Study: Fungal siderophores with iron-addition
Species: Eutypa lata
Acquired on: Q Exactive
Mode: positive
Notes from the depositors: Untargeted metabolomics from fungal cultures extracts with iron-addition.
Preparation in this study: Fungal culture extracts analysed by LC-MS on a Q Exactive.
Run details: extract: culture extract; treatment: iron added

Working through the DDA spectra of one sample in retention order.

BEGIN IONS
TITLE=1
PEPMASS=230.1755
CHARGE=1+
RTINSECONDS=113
86.0600 131 C4H8NO+ (loss of C8H16O2)
93.0702 83 C7H9+ (loss of C5H15NO3)
100.0754 124 C5H10NO+ (loss of C7H14O2)
102.0548 160 C4H8NO2+ (loss of C8H16O)
107.0854 108 C8H11+ (loss of C4H13NO3)
108.0885 62
111.0443 108 C6H7O2+ (loss of C6H17NO)
113.0597 198 C6H9O2+ (loss of C6H15NO)
130.0869 71 C6H12NO2+ (loss of C6H12O)
135.1165 76 C10H15+ (loss of C2H9NO3)
170.1536 191 C10H20NO+ (loss of C2H4O2)
184.1700 198 C11H22NO+ (loss of CH2O2)
188.1649 60 C10H22NO2+ (loss of C2H2O)
194.1190 74
212.0909 91
212.1282 122
212.1644 263 C12H22NO2+ (loss of H2O)
230.1755 999 C12H24NO3+ (precursor)
END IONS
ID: C12H24NO3+; most likely C12H23NO3 as [M+H]+. No structure assigned. Estimated probability 0.71.
Chance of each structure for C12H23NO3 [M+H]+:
CCCCCC=CCNC(C(=O)O)C(C)O: 0.15
CCCCCC(O)C=CCNC(C)C(=O)O: 0.04
10-acetamidodecanoic acid, CC(=O)NCCCCCCCCCC(=O)O (in silico): 0.03
not listed: 0.78

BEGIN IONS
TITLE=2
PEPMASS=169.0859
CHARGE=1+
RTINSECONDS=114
79.0545 84 C6H7+ (loss of C3H6O3)
81.0701 460 C6H9+ (loss of C3H4O3)
107.0855 22 C8H11+ (loss of CH2O3)
109.0649 999 C7H9O+ (loss of C2H4O2)
111.0442 34 C6H7O2+ (loss of C3H6O)
123.0805 104 C8H11O+ (loss of CH2O2)
127.0391 61
127.0751 26 C7H11O2+ (loss of C2H2O)
133.0649 115 C9H9O+ (loss of 2 H2O)
151.0756 332 C9H11O2+ (loss of H2O)
169.0861 285 C9H13O3+ (precursor)
END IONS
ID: Level 3: related to the [M+H]+ ion of Terrein, CC=CC1=CC(=O)C(O)C1O, with +CH2 (+14.0157 Da). Ion C9H13O3+, neutral C9H12O3. Suggests one more CH2 (methylated form or homolog). The scaffold is a hypothesis.

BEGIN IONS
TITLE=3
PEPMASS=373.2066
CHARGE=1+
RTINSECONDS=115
85.0651 163 C5H9O+
85.0763 104 C4H9N2+
86.0603 247 C4H8NO+
95.0493 110 C6H7O+
113.0597 999 C6H9O2+
114.0551 149 C5H8NO2+
131.0816 209 C5H11N2O2+
192.1130 23
225.1239 67 C11H17N2O3+ (loss of C5H12N2O3)
228.1334 26
243.1322 167
355.1957 94
373.2071 70 C16H29N4O6+ (precursor)
END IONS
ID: C16H29N4O6+; most likely C16H28N4O6 as [M+H]+. No structure assigned. Estimated probability 0.90.
Chance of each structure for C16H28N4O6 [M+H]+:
CC(=CC(=O)N(O)CCCC(N)C(=O)NC1CCCN(O)C1=O)CCO (in silico): 0.18
CC(=CC(=O)N(O)CCCC1NC(=O)C(CCCNO)NC1=O)CCO (in silico): 0.04
not listed: 0.78

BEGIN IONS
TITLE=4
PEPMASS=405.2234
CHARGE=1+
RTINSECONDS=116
85.0650 166 C5H9O+
85.0761 191 C4H9N2+
86.0601 105 C4H8NO+
95.0492 282 C6H7O+
100.0757 74 C5H10NO+
112.0757 58 C6H10NO+
113.0597 999 C6H9O2+
114.0550 104 C5H8NO2+
128.0706 599 C6H10NO2+
130.0863 125 C6H12NO2+
131.0815 254 C5H11N2O2+
145.0971 283 C6H13N2O2+
163.1078 107 C6H15N2O3+
225.1236 232 C11H17N2O3+ (loss of C7H16O5)
243.1341 112 C11H19N2O4+ (loss of C7H14O4)
257.1496 89 C12H21N2O4+ (loss of C6H12O4)
275.1602 346 C12H23N2O5+ (loss of C6H10O3)
369.2022 140 C18H29N2O6+ (loss of 2 H2O)
END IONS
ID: C18H33N2O8+; most likely C18H32N2O8 as [M+H]+. No structure assigned. Estimated probability 0.94.
Chance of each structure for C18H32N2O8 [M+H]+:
COC(=O)C(CCCN(O)C(=O)C=C(C)CCO)NC(=O)CC(C)(O)CCO (in silico): 0.14
not listed: 0.86

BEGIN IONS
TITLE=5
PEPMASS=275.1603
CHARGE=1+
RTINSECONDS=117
85.0650 192 C5H9O+ (loss of C7H14N2O4)
85.0762 244 C4H9N2+ (loss of C8H14O5)
86.0603 40
95.0493 129 C6H7O+ (loss of C6H16N2O4)
100.0758 50 C5H10NO+ (loss of C7H13NO4)
113.0598 999 C6H9O2+ (loss of C6H14N2O3)
114.0550 56 C5H8NO2+ (loss of C7H15NO3)
128.0706 132 C6H10NO2+ (loss of C6H13NO3)
130.0863 156 C6H12NO2+ (loss of C6H11NO3)
131.0816 85 C5H11N2O2+ (loss of C7H12O3)
145.0972 157 C6H13N2O2+ (loss of C6H10O3)
146.0814 35
163.1078 70 C6H15N2O3+ (loss of C6H8O2)
225.1234 24
243.1341 57 C11H19N2O4+ (loss of CH4O)
275.1614 79 C12H23N2O5+ (precursor)
END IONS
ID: Composition C12H23N2O5+; not identified further. Estimated probability 0.99. Possibly an in-source product of 4.

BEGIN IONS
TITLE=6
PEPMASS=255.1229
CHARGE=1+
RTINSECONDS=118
85.0649 116 C5H9O+ (loss of C8H10O4)
113.0962 96 C7H13O+ (loss of C6H6O4)
119.0855 95 C9H11+ (loss of C4H8O5)
121.0648 91 C8H9O+ (loss of C5H10O4)
123.0805 198 C8H11O+ (loss of C5H8O4)
123.1168 189 C9H15+ (loss of C4H4O5)
135.0804 116 C9H11O+ (loss of C4H8O4)
147.0804 306 C10H11O+ (loss of C3H8O4)
149.0598 133 C9H9O2+ (loss of C4H10O3)
151.0755 461 C9H11O2+ (loss of C4H8O3)
163.1119 88 C11H15O+ (loss of C2H4O4)
165.0911 495 C10H13O2+ (loss of C3H6O3)
175.0755 319 C11H11O2+ (loss of C2H8O3)
193.0859 773 C11H13O3+ (loss of C2H6O2)
209.1173 525 C12H17O3+ (loss of CH2O2)
237.1120 150 C13H17O4+ (loss of H2O)
237.1851 113
255.1228 999 C13H19O5+ (precursor)
END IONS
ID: C13H19O5+; most likely C13H18O5 as [M+H]+. No structure assigned. Estimated probability 0.95.
Chance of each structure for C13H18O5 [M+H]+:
CC(O)CC1=CC2=CC(=O)C(C)(O)C(O)C2CO1 (in silico): 0.10
not listed: 0.90

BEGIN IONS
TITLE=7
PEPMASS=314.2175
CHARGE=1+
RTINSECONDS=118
87.0442 43 C4H7O2+
89.0599 999 C4H9O2+
103.0754 46 C5H11O2+
107.0704 21
131.0702 27
133.0860 694 C6H13O3+ (loss of C7H19NO4)
147.1016 70 C7H15O3+ (loss of C6H17NO4)
151.0970 25
177.1124 148
191.1280 37
195.1231 77 C8H19O5+ (loss of C5H13NO2)
297.1909 318 C13H29O7+ (loss of NH3)
END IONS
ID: C13H32NO7+; most likely C13H28O7 as [M+NH4]+. No structure assigned. Likely class: Organooxygen compounds. Estimated probability 1.00.
Chance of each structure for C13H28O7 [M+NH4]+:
hexaethylene glycol monomethyl ether, COCCOCCOCCOCCOCCOCCO: 0.30
OCCCOCCOCCOCCOCCOCCO: 0.25
CC(O)COCCOCCOCCOCCOCCO: 0.07
not listed: 0.38

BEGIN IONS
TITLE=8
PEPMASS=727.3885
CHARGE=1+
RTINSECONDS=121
85.0650 171 C5H9O+
85.0761 77 C4H9N2+
86.0602 273 C4H8NO+
95.0492 207 C6H7O+
96.0444 80 C5H6NO+
113.0598 999 C6H9O2+
114.0550 120 C5H8NO2+
131.0816 145 C5H11N2O2+
225.1227 55 C11H17N2O3+
226.1194 28 C10H16N3O3+
243.1323 110 C9H17N5O3+•
355.1909 78
373.2083 26 C16H29N4O6+
467.2436 20
597.3220 26
615.3334 30
727.3875 418 C33H55N6O12+ (precursor)
END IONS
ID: Level 2: desferricoprogen B | C33H54N6O12 | [M+H]+ | C(CCN(O)C(=O)C=C(C)CCO)C(N)C(=O)OCCC(C)=CC(=O)N(O)CCCC1NC(=O)C(CCCN(O)C(=O)C=C(C)CCO)NC1=O. Belongs to Organic acids and derivatives / Carboxylic acids and derivatives.

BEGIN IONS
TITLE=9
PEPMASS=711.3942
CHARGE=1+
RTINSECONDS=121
85.0650 157 C5H9O+
86.0601 180 C4H8NO+
95.0492 254 C6H7O+
96.0443 61 C5H6NO+
113.0597 999 C6H9O2+
115.0867 177 C5H11N2O+
131.0813 71 C5H11N2O2+
182.1176 121 C10H16NO2+
209.1278 108 C11H17N2O2+
210.1262 57
227.1377 103 C9H17N5O2+•
228.1358 59
243.1328 53
339.1970 170 C25H25N+•
357.2133 77
581.3288 68 C27H45N6O8+ (loss of C6H10O3)
599.3363 50
711.3925 821 C33H55N6O11+ (precursor)
END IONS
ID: Ion C33H55N6O11+; neutral C33H54N6O11, RDBE 10; structure open.

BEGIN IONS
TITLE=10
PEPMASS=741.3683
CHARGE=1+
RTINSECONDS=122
82.0653 61 C5H8N+
84.0809 183 C5H10N+
85.0649 180 C5H9O+
86.0602 519 C4H8NO+
95.0492 222 C6H7O+
99.0917 123 C5H11N2+
113.0597 999 C6H9O2+
114.0550 90 C5H8NO2+
127.0866 92 C6H11N2O+
128.0706 56 C6H10NO2+
131.0816 115 C5H11N2O2+
144.1020 41 C7H14NO2+
145.0972 147 C6H13N2O2+
243.1357 43 C12H15N6+
257.1497 118 C12H21N2O4+
355.1976 47
369.2039 88 C19H25N6O2+
629.3511 39
END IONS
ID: C33H53N6O13+; most likely C33H52N6O13 as [M+H]+. No structure assigned. Likely class: Carboxylic acids and derivatives. Estimated probability 0.97.

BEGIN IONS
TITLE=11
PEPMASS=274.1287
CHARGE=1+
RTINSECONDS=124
85.0650 205 C5H9O+ (loss of C7H11NO5)
95.0492 127 C6H7O+ (loss of C6H13NO5)
97.0285 37
101.0598 21
113.0598 999 C6H9O2+ (loss of C6H11NO4)
129.0546 141 C6H9O3+ (loss of C6H11NO3)
130.0499 133 C5H8NO3+ (loss of C7H12O3)
144.0656 494 C6H10NO3+ (loss of C6H10O3)
274.1285 21 C12H20NO6+ (precursor)
END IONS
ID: Composition C12H20NO6+; not identified further. Estimated probability 0.97.

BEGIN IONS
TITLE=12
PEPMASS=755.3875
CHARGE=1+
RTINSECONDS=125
84.0810 115 C5H10N+
85.0650 193 C5H9O+
86.0602 721 C4H8NO+
95.0492 245 C6H7O+
96.0445 44 C5H6NO+
99.0918 85 C5H11N2+
113.0598 999 C6H9O2+
113.1075 47 C6H13N2+
114.0551 78 C5H8NO2+
131.0816 84 C5H11N2O2+
144.1020 108 C7H14NO2+
145.0972 84 C6H13N2O2+
158.1177 231 C8H16NO2+
159.1128 67 C7H15N2O2+
198.1123 64 C10H16NO3+
257.1497 68 C12H21N2O4+
271.1655 161 C13H23N2O4+
383.2183 47
END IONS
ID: C34H55N6O13+; most likely C34H54N6O13 as [M+H]+. No structure assigned. Likely class: Carboxylic acids and derivatives. Estimated probability 0.95.

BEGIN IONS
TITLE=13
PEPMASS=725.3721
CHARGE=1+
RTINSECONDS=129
85.0650 165 C5H9O+
85.0762 103 C4H9N2+
86.0602 798 C4H8NO+
95.0492 254 C6H7O+
96.0445 71 C5H6NO+
113.0597 999 C6H9O2+
114.0551 87 C5H8NO2+
131.0814 122 C5H11N2O2+
193.0965 99 C10H13N2O2+
195.1129 118 C10H15N2O2+
213.1235 207 C10H17N2O3+
223.1072 102 C11H15N2O3+
228.1348 70 C10H18N3O3+
243.1335 84 C11H19N2O4+
353.1808 89
371.1932 99 C16H27N4O6+
707.3586 110 C33H51N6O11+ (loss of H2O)
725.3724 630 C33H53N6O12+ (precursor)
END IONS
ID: C33H53N6O12+; most likely C33H52N6O12 as [M+H]+. No structure assigned. Estimated probability 0.92.

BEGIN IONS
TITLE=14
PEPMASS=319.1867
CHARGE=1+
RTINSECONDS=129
85.0650 132 C5H9O+
95.0494 76 C6H7O+
97.0286 25
113.0598 999 C6H9O2+
129.0547 130 C6H9O3+ (loss of C8H18N2O3)
130.0502 121 C5H8NO3+ (loss of C9H19NO3)
132.0653 21
144.0656 900 C6H10NO3+ (loss of C8H17NO3)
162.0759 27
167.0701 27
256.1185 91 C12H18NO5+ (loss of C2H9NO)
274.1283 199 C12H20NO6+ (loss of C2H7N)
END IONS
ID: Tentative composition C14H27N2O6+. Estimated probability 0.84.

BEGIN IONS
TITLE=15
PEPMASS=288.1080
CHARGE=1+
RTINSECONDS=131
81.0337 33
97.0284 40 C5H5O2+ (loss of C7H13NO5)
99.0442 368 C5H7O2+ (loss of C7H11NO5)
109.0286 45 C6H5O2+ (loss of C6H13NO5)
112.0395 25
127.0390 465 C6H7O3+ (loss of C6H11NO4)
129.0546 123 C6H9O3+ (loss of C6H9NO4)
130.0500 346 C5H8NO3+ (loss of C7H10O4)
143.1069 35
144.0656 999 C6H10NO3+ (loss of C6H8O4)
162.0761 72 C6H12NO4+ (loss of C6H6O3)
217.1591 20
END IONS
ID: C12H18NO7+; most likely C12H17NO7 as [M+H]+. No structure assigned. Estimated probability 0.77.

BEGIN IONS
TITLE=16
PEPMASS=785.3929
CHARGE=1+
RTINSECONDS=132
84.0809 42 C5H10N+
85.0650 146 C5H9O+
86.0602 666 C4H8NO+
95.0492 386 C6H7O+
96.0445 80 C5H6NO+
99.0442 92 C5H7O2+
113.0598 999 C6H9O2+
114.0550 330 C5H8NO2+
116.0706 73 C5H10NO2+
127.0390 179 C6H7O3+
131.0815 141 C5H11N2O2+
132.0655 71 C5H10NO3+
182.0814 44 C9H12NO3+
198.1117 52 C10H16NO3+
226.1194 67 C10H16N3O3+
355.1986 56 C16H27N4O5+
724.3389 68 C33H50N5O13+ (loss of C2H7NO)
785.3931 671 C35H57N6O14+ (precursor)
END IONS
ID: C35H57N6O14+; most likely C35H56N6O14 as [M+H]+. No structure assigned. Likely class: Carboxylic acids and derivatives. Estimated probability 0.96.
Chance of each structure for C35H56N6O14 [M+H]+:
Deferrihydroxycoprogen, CC(=O)NC(CCCN(O)C(=O)C=C(C)C(O)CO)C(=O)OCCC(C)=CC(=O)N(O)CCCC1N=C(O)C(CCCN(O)C(=O)C=C(C)CCO)N=C1O: 0.16
CC(=CC(=O)N(O)CCCC(C(=O)OCCC(C)=CC(=O)N(O)CCCC1N=C(O)C(CCCN(O)C(=O)C=C(C)CC(=O)O)N=C1O)[N+](C)(C)[O-])CCO (in silico): 0.04
not listed: 0.80

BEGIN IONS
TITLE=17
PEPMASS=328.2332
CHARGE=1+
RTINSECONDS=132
87.0442 60 C4H7O2+
89.0598 999 C4H9O2+
101.0599 34
103.0754 186 C5H11O2+
133.0859 584 C6H13O3+ (loss of C8H21NO4)
147.1015 238 C7H15O3+ (loss of C7H19NO4)
151.0965 27
177.1122 66 C8H17O4+ (loss of C6H17NO3)
191.1278 89
195.1230 29
205.1439 22
209.1384 47 C9H21O5+ (loss of C5H13NO2)
235.1543 23
253.1648 36
311.2064 273 C14H31O7+ (loss of NH3)
END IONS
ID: C14H34NO7+; most likely C14H30O7 as [M+NH4]+. No structure assigned. Estimated probability 1.00.
Chance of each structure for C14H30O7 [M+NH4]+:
OCCCOCCOCCOCCOCCOCCCO: 0.10
OCCCOCCCOCCOCCOCCOCCO (in silico): 0.05
CC(O)COC(C)COCCOCCOCCOCCO (in silico): 0.04
not listed: 0.81

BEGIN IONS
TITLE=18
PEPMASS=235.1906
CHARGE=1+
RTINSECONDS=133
79.0545 181 C6H7+ (loss of C6H20O4)
81.0701 999 C6H9+ (loss of C6H18O4)
83.0857 178 C6H11+ (loss of C6H16O4)
85.0650 360 C5H9O+ (loss of C7H18O3)
93.0700 328 C7H9+ (loss of C5H18O4)
95.0856 843 C7H11+ (loss of C5H16O4)
97.0649 90 C6H9O+ (loss of C6H18O3)
97.1013 91 C7H13+ (loss of C5H14O4)
99.0805 97 C6H11O+ (loss of C6H16O3)
107.0856 388 C8H11+ (loss of C4H16O4)
121.1012 689 C9H13+ (loss of C3H14O4)
135.1168 120 C10H15+ (loss of C2H12O4)
157.1013 100
163.1483 479 C12H19+ (loss of H8O4)
181.1589 224 C12H21O+ (loss of 3 H2O)
199.1485 91
199.1694 291 C12H23O2+ (loss of 2 H2O)
217.1590 115
END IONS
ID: Composition C12H27O4+; not identified further. Estimated probability 0.98.

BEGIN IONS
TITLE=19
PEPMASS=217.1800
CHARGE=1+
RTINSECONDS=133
79.0544 169 C6H7+ (loss of C6H18O3)
81.0701 999 C6H9+ (loss of C6H16O3)
83.0857 154 C6H11+ (loss of C6H14O3)
85.0650 392 C5H9O+ (loss of C7H16O2)
93.0700 303 C7H9+ (loss of C5H16O3)
95.0856 974 C7H11+ (loss of C5H14O3)
97.1014 100 C7H13+ (loss of C5H12O3)
105.0698 116 C8H9+ (loss of C4H16O3)
107.0857 402 C8H11+ (loss of C4H14O3)
121.1013 723 C9H13+ (loss of C3H12O3)
135.1170 127 C10H15+ (loss of C2H10O3)
145.1011 90
157.1013 247
161.0962 89
163.1483 350 C12H19+ (loss of 3 H2O)
181.1588 143 C12H21O+ (loss of 2 H2O)
199.1484 214
199.1694 243 C12H23O2+ (loss of H2O)
END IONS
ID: C12H25O3+; most likely C12H24O3 as [M+H]+. No structure assigned. Estimated probability 0.94.
Chance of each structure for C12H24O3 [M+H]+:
11,12,15-trinorcycloneran-3,7,10-triol, CC1C(C(C)(O)CCCO)CCC1(C)O: 0.07
11,12-dihydroxydodecan-2-one, CC(=O)CCCCCCCCC(O)CO: 0.06
not listed: 0.87

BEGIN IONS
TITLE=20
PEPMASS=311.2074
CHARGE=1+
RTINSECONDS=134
87.0440 59 C4H7O2+
89.0598 999 C4H9O2+
103.0756 112 C5H11O2+
133.0860 437 C6H13O3+ (loss of C8H18O4)
147.1017 105 C7H15O3+ (loss of C7H16O4)
253.9326 41
261.2915 58
END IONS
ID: C14H31O7+; most likely C14H30O7 as [M+H]+. No structure assigned. Likely class: Organooxygen compounds. Estimated probability 0.96.
Chance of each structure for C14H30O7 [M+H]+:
CC(O)COC(C)COCCOCCOCCOCCO (in silico): 0.08
CC(CO)OCC(C)OCCOCCOCCOCCO (in silico): 0.07
CC(O)COCCOCCOCCOCCOCC(C)O (in silico): 0.03
not listed: 0.82

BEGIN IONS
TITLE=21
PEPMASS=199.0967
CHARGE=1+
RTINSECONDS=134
81.0702 43 C6H9+ (loss of C4H6O4)
83.0493 54 C5H7O+ (loss of C5H8O3)
91.0543 51 C7H7+ (loss of C3H8O4)
93.0700 404 C7H9+ (loss of C3H6O4)
95.0493 173 C6H7O+ (loss of C4H8O3)
95.0855 75 C7H11+ (loss of C3H4O4)
111.0805 126 C7H11O+ (loss of C3H4O3)
121.0649 168 C8H9O+ (loss of C2H6O3)
125.0599 111 C7H9O2+ (loss of C3H6O2)
125.0962 404 C8H13O+ (loss of C2H2O3)
127.0754 108 C7H11O2+ (loss of C3H4O2)
139.0390 108 C7H7O3+ (loss of C3H8O)
139.0754 243 C8H11O2+ (loss of C2H4O2)
149.0598 363 C9H9O2+ (loss of CH6O2)
153.0911 565 C9H13O2+ (loss of CH2O2)
155.0703 635 C8H11O3+ (loss of C2H4O)
181.0866 285 C10H13O3+ (loss of H2O)
199.0966 999 C10H15O4+ (precursor)
END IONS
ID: C10H15O4+; most likely C10H14O4 as [M+H]+. No structure assigned. Estimated probability 0.97.

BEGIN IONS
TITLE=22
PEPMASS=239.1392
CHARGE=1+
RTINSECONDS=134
135.0916 52 C8H11N2+ (loss of C4H8O3)
161.1075 36
164.0945 34
175.1230 64 C11H15N2+ (loss of CH2O2 + H2O)
177.1023 165 C10H13N2O+ (loss of C2H6O2)
192.0896 34
203.1179 275 C12H15N2O+ (loss of 2 H2O)
221.1286 999 C12H17N2O2+ (loss of H2O)
239.1392 900 C12H19N2O3+ (precursor)
END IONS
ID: C12H19N2O3+; most likely C12H18N2O3 as [M+H]+. No structure assigned. Likely class: Diazines. Estimated probability 0.91.

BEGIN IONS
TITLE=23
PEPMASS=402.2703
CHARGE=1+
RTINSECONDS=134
87.0442 80 C4H7O2+
89.0598 999 C4H9O2+
103.0754 22
131.0704 29
133.0860 694 C6H13O3+
147.1015 36
177.1122 197 C8H17O4+
191.1277 36
195.1229 23
221.1388 23
235.1532 20
239.1494 30
283.1754 33
385.2435 150 C17H37O9+ (loss of NH3)
END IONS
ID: C17H40NO9+; most likely C17H36O9 as [M+NH4]+. No structure assigned. Estimated probability 0.98.
Chance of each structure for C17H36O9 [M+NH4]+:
COCCOCCOCCOCCOCCOCCOCCOCCO: 0.23
OCCOCCOCCOCCCOCCOCCOCCOCCO (in silico): 0.06
OCCOCCOCCCOCCOCCOCCOCCOCCO (in silico): 0.03
not listed: 0.68

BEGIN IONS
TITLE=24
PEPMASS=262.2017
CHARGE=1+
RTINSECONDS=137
79.0546 33
81.0701 113 C6H9+ (loss of C7H19NO4)
83.0857 26
93.0701 85 C7H9+ (loss of C6H19NO4)
95.0857 39
102.0550 21
107.0856 77 C8H11+ (loss of C5H17NO4)
121.1013 32
123.1168 24
149.1325 47 C11H17+ (loss of C2H11NO4)
172.1696 27
184.1698 271 C11H22NO+ (loss of C2H6O3)
202.1804 103 C11H24NO2+ (loss of C2H4O2)
226.1804 189 C13H24NO2+ (loss of 2 H2O)
244.1911 999 C13H26NO3+ (loss of H2O)
262.2015 68 C13H28NO4+ (precursor)
END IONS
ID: C13H28NO4+; most likely C13H27NO4 as [M+H]+. No structure assigned. Estimated probability 0.93.

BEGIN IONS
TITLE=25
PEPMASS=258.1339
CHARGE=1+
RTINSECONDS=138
85.0650 131 C5H9O+ (loss of C7H11NO4)
86.0602 41 C4H8NO+ (loss of C8H12O4)
95.0492 125 C6H7O+ (loss of C6H13NO4)
96.0445 154 C5H6NO+ (loss of C7H14O4)
113.0598 999 C6H9O2+ (loss of C6H11NO3)
114.0551 30
146.0811 37
195.0653 198 C10H11O4+ (loss of C2H9NO)
198.1128 23
213.0759 226 C10H13O5+ (loss of C2H7N)
258.1319 24 C12H20NO5+ (precursor)
END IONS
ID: Composition C12H20NO5+; not identified further. Estimated probability 0.98.

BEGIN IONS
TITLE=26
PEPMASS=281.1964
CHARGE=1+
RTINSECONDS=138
85.0644 29
87.0443 26
87.0806 40 C5H11O+ (loss of C8H18O5)
87.8919 22
89.0598 999 C4H9O2+ (loss of C9H20O4)
91.1008 26
101.0597 148 C5H9O2+ (loss of C8H20O4)
103.0754 899 C5H11O2+ (loss of C8H18O4)
107.0701 49 C4H11O3+ (loss of C9H18O3)
117.0914 65 C6H13O2+ (loss of C7H16O4)
147.1017 415 C7H15O3+ (loss of C6H14O3)
161.1176 101 C8H17O3+ (loss of C5H12O3)
165.1117 34
205.1443 31
223.1824 34
226.8945 43
281.1955 62 C13H29O6+ (precursor)
END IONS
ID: C13H29O6+; most likely C13H28O6 as [M+H]+. No structure assigned. Likely class: Organooxygen compounds. Estimated probability 0.96.

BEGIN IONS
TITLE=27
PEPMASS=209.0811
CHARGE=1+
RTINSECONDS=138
107.0492 28
120.0808 25
121.0843 65
135.0805 57 C9H11O+ (loss of C2H2O3)
163.0755 206 C10H11O2+ (loss of CH2O2)
176.0469 34
191.0703 999 C11H11O3+ (loss of H2O)
209.0809 272 C11H13O4+ (precursor)
END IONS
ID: C11H13O4+; most likely C11H12O4 as [M+H]+. No structure assigned. Estimated probability 0.94.

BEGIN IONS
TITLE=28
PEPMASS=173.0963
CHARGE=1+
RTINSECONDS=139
90.9034 67
105.0700 27
117.0700 23
130.0777 21
131.9299 82
145.0649 36
145.1013 82 C11H13+ (loss of CO)
149.9405 167
153.0701 22
155.0856 999 C12H11+ (loss of H2O)
156.1021 54
158.0728 208 C11H10O+•
173.0960 334 C12H13O+ (precursor)
END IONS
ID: Composition C12H13O+; not identified further. Estimated probability 1.00.

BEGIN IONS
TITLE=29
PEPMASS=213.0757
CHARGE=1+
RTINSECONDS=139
79.0545 50 C6H7+ (loss of C4H6O5)
107.0492 54 C7H7O+ (loss of C3H6O4)
109.0649 39
111.0803 27
125.0597 76 C7H9O2+ (loss of C3H4O3)
135.0441 176 C8H7O2+ (loss of C2H6O3)
139.0755 53 C8H11O2+ (loss of C2H2O3)
153.0549 144 C8H9O3+ (loss of C2H4O2)
163.0392 93 C9H7O3+ (loss of CH6O2)
167.0704 135 C9H11O3+ (loss of CH2O2)
185.0713 26
195.0653 999 C10H11O4+ (loss of H2O)
195.0907 136
213.0755 192 C10H13O5+ (precursor)
END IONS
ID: Composition C10H13O5+; not identified further. Estimated probability 1.00. May be an in-source fragment of 25.
